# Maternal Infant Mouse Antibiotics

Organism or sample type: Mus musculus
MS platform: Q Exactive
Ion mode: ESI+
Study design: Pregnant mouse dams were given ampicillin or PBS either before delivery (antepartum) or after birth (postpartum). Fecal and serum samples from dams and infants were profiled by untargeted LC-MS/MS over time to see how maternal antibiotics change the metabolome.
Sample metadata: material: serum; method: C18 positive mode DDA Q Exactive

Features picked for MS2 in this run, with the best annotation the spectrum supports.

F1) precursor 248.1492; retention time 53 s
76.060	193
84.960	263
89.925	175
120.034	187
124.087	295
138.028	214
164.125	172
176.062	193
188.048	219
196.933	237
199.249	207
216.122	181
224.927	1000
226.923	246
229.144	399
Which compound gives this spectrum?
Not annotated.

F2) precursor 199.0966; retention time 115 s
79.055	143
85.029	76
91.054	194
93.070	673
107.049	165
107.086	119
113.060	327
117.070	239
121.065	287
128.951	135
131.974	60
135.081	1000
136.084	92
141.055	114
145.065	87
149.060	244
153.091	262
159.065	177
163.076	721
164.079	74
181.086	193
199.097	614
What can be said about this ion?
Ion formula C10H15O4+; adduct and structure open. Estimated probability 0.99.
Peaks: 79.055 C6H7+ (C4H8O4 lost); 85.029 C4H5O2+ (C6H10O2 lost); 91.054 C7H7+ (C3H8O4 lost); 93.070 C7H9+ (C3H6O4 lost); 107.049 C7H7O+ (C3H8O3 lost); 107.086 C8H11+ (C2H4O4 lost); 113.060 C6H9O2+ (C4H6O2 lost); 117.070 C9H9+ (CH6O4 lost); 121.065 C8H9O+ (C2H6O3 lost); 135.081 C9H11O+ (CH2O2 + H2O lost); 141.055 C7H9O3+ (C3H6O lost); 145.065 C10H9O+ (3 H2O lost); 149.060 C9H9O2+ (CH6O2 lost); 153.091 C9H13O2+ (CH2O2 lost); 159.065 C7H11O4+ (C3H4 lost); 163.076 C10H11O2+ (2 H2O lost); 181.086 C10H13O3+ (H2O lost); 199.097 C10H15O4+ (precursor)
